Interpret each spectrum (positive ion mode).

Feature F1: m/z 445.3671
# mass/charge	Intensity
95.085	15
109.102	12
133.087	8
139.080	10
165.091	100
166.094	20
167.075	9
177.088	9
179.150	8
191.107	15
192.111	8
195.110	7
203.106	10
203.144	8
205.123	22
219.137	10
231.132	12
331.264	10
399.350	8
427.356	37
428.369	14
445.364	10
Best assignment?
Ion formula C29H49O3+; adduct and structure open. Likely class: Prenol lipids. Confidence 0.99. RT 425 s.
Peak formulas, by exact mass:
  95.085 = C7H11+
  109.102 = C8H13+
  165.091 = C10H13O2+
  191.107 = C12H15O2+
  203.106 = C13H15O2+
  205.123 = C13H17O2+
  219.137 = C14H19O2+
  331.264 = C22H35O2+ loss of C7H14O
  427.356 = C29H47O2+ loss of H2O
  445.364 = precursor

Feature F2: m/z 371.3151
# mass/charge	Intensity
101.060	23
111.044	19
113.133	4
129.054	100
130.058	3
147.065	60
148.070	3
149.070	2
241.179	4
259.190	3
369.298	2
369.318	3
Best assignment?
Neutral formula C22H42O4 ([M+H]+); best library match Di(2-ethylhexyl) adipate, SMILES CCCCC(CC)COC(=O)CCCCC(=O)OCC(CC)CCCC. Stereochemistry is not determined. Class: Lipids and lipid-like molecules / Fatty Acyls. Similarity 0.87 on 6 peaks. RT 429 s.
Peak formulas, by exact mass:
  101.060 = C5H9O2+
  111.044 = C6H7O2+
  129.054 = C6H9O3+
  147.065 = C6H11O4+
  241.179 = C14H25O3+ (piece *C(=O)CCCCC(=O)OCC(CC)CCCC)
  259.190 = C14H27O4+ (piece *OC(=O)CCCCC(=O)OCC(CC)CCCC)

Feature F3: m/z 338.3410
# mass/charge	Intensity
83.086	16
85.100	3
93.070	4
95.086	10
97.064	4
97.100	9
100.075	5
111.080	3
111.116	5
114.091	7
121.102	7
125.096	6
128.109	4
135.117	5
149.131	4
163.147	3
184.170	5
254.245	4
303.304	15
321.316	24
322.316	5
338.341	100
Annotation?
[M+H]+ of FA 22:1 amide, C22H43NO; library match, given at the level the spectrum supports. The chain is known only by its carbons and double bonds. Compound class: fatty acid amide. RT 445 s.
Peak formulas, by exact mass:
  83.086 = C6H11+
  85.100 = C6H13+
  93.070 = C7H9+
  95.086 = C7H11+
  97.064 = C6H9O+
  97.100 = C7H13+
  100.075 = C5H10NO+
  111.080 = C7H11O+
  111.116 = C8H15+
  114.091 = C6H12NO+
  121.102 = C9H13+
  125.096 = C8H13O+
  135.117 = C10H15+
  184.170 = C11H22NO+ loss of C11H22
  303.304 = C22H39+ loss of H2O + NH3
  321.316 = C22H41O+ loss of NH3
  338.341 = precursor

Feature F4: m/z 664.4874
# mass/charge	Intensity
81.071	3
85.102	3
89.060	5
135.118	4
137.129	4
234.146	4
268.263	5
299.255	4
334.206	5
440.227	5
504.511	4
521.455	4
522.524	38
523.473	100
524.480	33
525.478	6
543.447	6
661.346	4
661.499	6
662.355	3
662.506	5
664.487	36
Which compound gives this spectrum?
PE 30:0, C35H70NO8P, [M+H]+; phosphatidylethanolamine by its class-specific fragments. RT 467 s.
Peak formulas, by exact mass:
  268.263 = C17H34NO+
  522.524 = C34H68NO2+ loss of CH3O6P
  523.473 = C33H63O4+ loss of C2H8NO4P
  664.487 = precursor

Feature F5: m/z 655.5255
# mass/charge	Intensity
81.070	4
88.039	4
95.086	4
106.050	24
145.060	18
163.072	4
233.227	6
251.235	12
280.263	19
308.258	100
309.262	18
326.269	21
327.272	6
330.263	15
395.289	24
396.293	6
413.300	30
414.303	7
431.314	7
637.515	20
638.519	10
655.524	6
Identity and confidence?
Ion C37H71N2O7+, likely [M+H]+ of C37H70N2O7; structure open. Likely class: Carboxylic acids and derivatives. Confidence 0.99. RT 472 s.
Peak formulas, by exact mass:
  81.070 = C6H9+
  106.050 = C3H8NO3+
  145.060 = C5H9N2O3+
  163.072 = C5H11N2O4+
  233.227 = C17H29+
  280.263 = C18H34NO+
  308.258 = C19H34NO2+
  326.269 = C19H36NO3+
  330.263 = C18H36NO4+
  395.289 = C22H39N2O4+
  413.300 = C22H41N2O5+
  637.515 = C37H69N2O6+ loss of H2O
  655.524 = precursor
Chance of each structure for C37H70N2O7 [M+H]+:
  CC(C)CCCCCCCCCCCC(=O)OC(CCCCCCCCCCCC(C)C)CC(=O)NCC(=O)NC(CO)C(=O)O: 0.45
  NAGlySer 15:0/17:0, CCCCCCCCCCCCCCC(=O)OC(CCCCCCCC)CCCCCCCC(=O)NCC(=O)NC(CO)C(=O)O: 0.07
  none of these: 0.48

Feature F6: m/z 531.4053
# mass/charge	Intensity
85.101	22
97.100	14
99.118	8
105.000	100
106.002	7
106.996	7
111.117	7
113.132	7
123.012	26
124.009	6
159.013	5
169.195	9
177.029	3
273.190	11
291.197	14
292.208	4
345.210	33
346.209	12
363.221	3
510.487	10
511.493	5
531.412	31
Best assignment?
CCCCCCCCCCCCOC(=O)CCSCCC(=O)OCCCCCCC(O)CCCCC or a close isomer (C30H58O5S, [M+H]+). Likely class: Carboxylic acids and derivatives. Confidence 0.94. RT 477 s.
Peak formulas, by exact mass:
  85.101 = C6H13+
  97.100 = C7H13+
  99.118 = C7H15+
  105.000 = C3H5O2S+
  111.117 = C8H15+
  113.132 = C8H17+
  169.195 = C12H25+
  291.197 = C15H31O3S+
  345.210 = C18H33O4S+ loss of C12H26O
  531.412 = precursor
Chance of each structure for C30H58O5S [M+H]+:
  Didodecyl 3,3'-sulphinylbispropionate, CCCCCCCCCCCCOC(=O)CC[S+]([O-])CCC(=O)OCCCCCCCCCCCC: 0.21
  CCCCCCCCCCCCOC(=O)CCSCCC(=O)OCCCCCCC(O)CCCCC: 0.12
  none of these: 0.67

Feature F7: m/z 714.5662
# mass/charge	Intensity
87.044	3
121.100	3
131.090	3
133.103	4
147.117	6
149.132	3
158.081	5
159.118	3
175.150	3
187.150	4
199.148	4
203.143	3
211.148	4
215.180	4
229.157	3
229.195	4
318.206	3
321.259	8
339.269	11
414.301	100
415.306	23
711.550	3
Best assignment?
Ion C44H76NO6+, likely [M+H]+ of C44H75NO6; structure open. Likely class: Steroids and steroid derivatives. Confidence 0.93. RT 501 s.
Peak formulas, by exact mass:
  147.117 = C11H15+
  158.081 = C7H12NO3+
  199.148 = C15H19+
  211.148 = C16H19+
  339.269 = C24H35O+
  414.301 = C26H40NO3+
Chance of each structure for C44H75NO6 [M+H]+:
  CCCCCCCCC=CCCCCCCCC(=O)OC1CCC2(C)C(CCC3C2CC(O)C2(C)C(C(C)CCC(=O)NCC(=O)O)CCC32)C1 (in silico): 0.10
  CCCCCCCCC=CCCCCCCCC(=O)OC1CC2C(CCC3CC(O)CCC32C)C2CCC(C(C)CCC(=O)NCC(=O)O)C12C (in silico): 0.03
  none of these: 0.87

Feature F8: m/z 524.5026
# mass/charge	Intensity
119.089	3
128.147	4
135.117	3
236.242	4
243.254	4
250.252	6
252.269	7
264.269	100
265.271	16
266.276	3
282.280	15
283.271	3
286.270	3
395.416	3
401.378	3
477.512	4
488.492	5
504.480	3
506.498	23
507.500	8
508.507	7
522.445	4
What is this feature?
Head-group and chain ions give ceramide: Cer 18:1;O2/15:0, C33H65NO3, [M+H]+. RT 503 s.
Peak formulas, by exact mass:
  250.252 = C17H32N+
  252.269 = C17H34N+
  264.269 = C18H34N+
  282.280 = C18H36NO+

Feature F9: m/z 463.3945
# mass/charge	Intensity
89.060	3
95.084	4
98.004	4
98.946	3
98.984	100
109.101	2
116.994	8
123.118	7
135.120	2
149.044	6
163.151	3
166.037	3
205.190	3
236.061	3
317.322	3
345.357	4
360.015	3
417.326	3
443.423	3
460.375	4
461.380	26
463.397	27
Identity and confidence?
No annotation. RT 509 s.

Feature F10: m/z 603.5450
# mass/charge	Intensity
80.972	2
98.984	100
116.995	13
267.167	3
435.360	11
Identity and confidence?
Ion C36H76O4P+, likely [M+H]+ of C36H75O4P; structure open. Likely class: Organic phosphoric acids and derivatives. Confidence 0.98. RT 511 s.
Peak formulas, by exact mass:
  98.984 = H4O4P+
  435.360 = C24H52O4P+ loss of C12H24
Chance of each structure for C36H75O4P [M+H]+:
  tridodecyl phosphate, CCCCCCCCCCCCOP(=O)(OCCCCCCCCCCCC)OCCCCCCCCCCCC: 0.45
  tris(2-butyloctyl) phosphate, CCCCCCC(CCCC)COP(=O)(OCC(CCCC)CCCCCC)OCC(CCCC)CCCCCC: 0.06
  tris(10-methylundecyl) phosphate, CC(C)CCCCCCCCCOP(=O)(OCCCCCCCCCC(C)C)OCCCCCCCCCC(C)C: 0.06
  tris(2,6,8-trimethylnonyl) phosphate, CC(C)CC(C)CCCC(C)COP(=O)(OCC(C)CCCC(C)CC(C)C)OCC(C)CCCC(C)CC(C)C: 0.05
  none of these: 0.38

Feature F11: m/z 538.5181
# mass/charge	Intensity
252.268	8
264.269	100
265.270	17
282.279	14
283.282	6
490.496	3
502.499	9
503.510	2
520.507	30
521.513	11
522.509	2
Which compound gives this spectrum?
Lipid: Cer 18:1;O2/16:0 (C34H67NO3, [M+H]+). Double-bond positions are not determined. RT 524 s.
Peak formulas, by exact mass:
  252.268 = C17H34N+
  264.269 = C18H34N+
  282.279 = C18H36NO+
  502.499 = C34H64NO+ loss of 2 H2O
  520.507 = C34H66NO2+ loss of H2O

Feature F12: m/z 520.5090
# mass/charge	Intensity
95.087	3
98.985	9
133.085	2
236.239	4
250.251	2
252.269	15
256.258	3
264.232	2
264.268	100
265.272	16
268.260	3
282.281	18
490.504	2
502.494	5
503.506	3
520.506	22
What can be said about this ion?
Level 4: C34H66NO2+. RT 529 s.
Peak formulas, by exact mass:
  252.269 = C17H34N+
  264.268 = C18H34N+
  520.506 = precursor

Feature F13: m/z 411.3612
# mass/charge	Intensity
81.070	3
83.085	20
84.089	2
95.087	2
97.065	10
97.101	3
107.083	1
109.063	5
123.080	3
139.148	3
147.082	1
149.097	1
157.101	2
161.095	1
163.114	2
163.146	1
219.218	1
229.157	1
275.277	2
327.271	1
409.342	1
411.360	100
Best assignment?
Ion C29H47O+, likely [M+H]+ of C29H46O; structure open. Likely class: Steroids and steroid derivatives. Confidence 0.94. RT 537 s.
Peak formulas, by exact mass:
  81.070 = C6H9+
  83.085 = C6H11+
  97.065 = C6H9O+
  97.101 = C7H13+
  123.080 = C8H11O+
  139.148 = C10H19+
  149.097 = C10H13O+
  157.101 = C12H13+
  411.360 = precursor
Chance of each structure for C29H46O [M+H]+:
  Stigmasta-4,22-dien-3-one, CCC(C=CC(C)C1CCC2C3CCC4=CC(=O)CCC4(C)C3CCC12C)C(C)C: 0.49
  C=C(C)C(C)(C)CCC(C)C1CCC2C3CCC4=CC(=O)CCC4(C)C3CCC12C: 0.04
  CCC(=CCC(C)C)C(C)C1CCC2C3CCC4=CC(=O)CCC4(C)C3CCC12C: 0.04
  none of these: 0.43

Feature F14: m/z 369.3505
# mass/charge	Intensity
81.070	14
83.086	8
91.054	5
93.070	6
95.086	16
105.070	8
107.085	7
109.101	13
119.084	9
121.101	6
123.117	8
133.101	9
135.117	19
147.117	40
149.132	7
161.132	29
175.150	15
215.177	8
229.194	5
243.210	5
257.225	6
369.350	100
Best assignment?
Ion formula C27H45+; adduct and structure open. Likely class: Steroids and steroid derivatives. Confidence 1.00. RT 546 s.
Peak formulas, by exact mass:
  81.070 = C6H9+
  83.086 = C6H11+
  91.054 = C7H7+
  93.070 = C7H9+
  95.086 = C7H11+
  105.070 = C8H9+
  107.085 = C8H11+
  109.101 = C8H13+
  121.101 = C9H13+
  123.117 = C9H15+
  133.101 = C10H13+
  135.117 = C10H15+
  147.117 = C11H15+
  149.132 = C11H17+
  161.132 = C12H17+
  229.194 = C17H25+ loss of C10H20
  243.210 = C18H27+ loss of C9H18
  257.225 = C19H29+ loss of C8H16
  369.350 = precursor

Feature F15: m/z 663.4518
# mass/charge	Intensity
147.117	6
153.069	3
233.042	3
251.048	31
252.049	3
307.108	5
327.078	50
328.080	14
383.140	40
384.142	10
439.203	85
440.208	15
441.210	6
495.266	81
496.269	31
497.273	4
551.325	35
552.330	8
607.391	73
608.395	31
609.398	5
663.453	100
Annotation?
[M+H]+, C42H63O4P, CC(C)(C)c1ccc(OP(=O)(Oc2ccc(C(C)(C)C)cc2C(C)(C)C)Oc2ccc(C(C)(C)C)cc2C(C)(C)C)c(C(C)(C)C)c1, Tris(2,4-di-tert-butylphenyl)phosphate [level 2]. (Organic phosphoric acids and derivatives). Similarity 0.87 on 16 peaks. RT 550 s.
Peak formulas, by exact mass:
  327.078 = C18H16O4P+
  383.140 = C22H24O4P+
  439.203 = C26H32O4P+
  495.266 = C30H40O4P+ loss of C12H24
  551.325 = C34H48O4P+ loss of C8H16
  607.391 = C38H56O4P+ loss of C4H8
  663.453 = precursor

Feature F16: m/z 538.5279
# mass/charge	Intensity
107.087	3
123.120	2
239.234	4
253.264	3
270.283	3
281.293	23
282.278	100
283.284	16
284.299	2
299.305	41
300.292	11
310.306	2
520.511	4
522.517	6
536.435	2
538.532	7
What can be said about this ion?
No annotation. RT 556 s.

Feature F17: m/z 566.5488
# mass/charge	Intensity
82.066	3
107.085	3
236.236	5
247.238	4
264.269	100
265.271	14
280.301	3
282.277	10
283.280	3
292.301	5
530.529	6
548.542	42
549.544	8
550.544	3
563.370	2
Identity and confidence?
Fragments are those of a ceramide. Mass fits Cer 18:1;O2/18:0, C36H71NO3, as [M+H]+. Double-bond positions are not determined. RT 570 s.
Peak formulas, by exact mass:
  236.236 = C16H30N+
  264.269 = C18H34N+
  530.529 = C36H68NO+ loss of 2 H2O
  548.542 = C36H70NO2+ loss of H2O

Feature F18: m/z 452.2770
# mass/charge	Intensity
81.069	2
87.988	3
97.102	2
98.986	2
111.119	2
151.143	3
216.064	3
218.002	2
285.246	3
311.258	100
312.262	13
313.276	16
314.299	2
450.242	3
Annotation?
Lipid: LPE 16:1 (C21H42NO7P, [M+H]+). RT 604 s.
Peak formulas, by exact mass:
  311.258 = C19H35O3+ loss of C2H8NO4P

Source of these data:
Organism: Homo sapiens
Instrument: maXis
This injection: extract: 90% ethanol; material: feces (swab extract)
Dataset: AMG 500 09202016
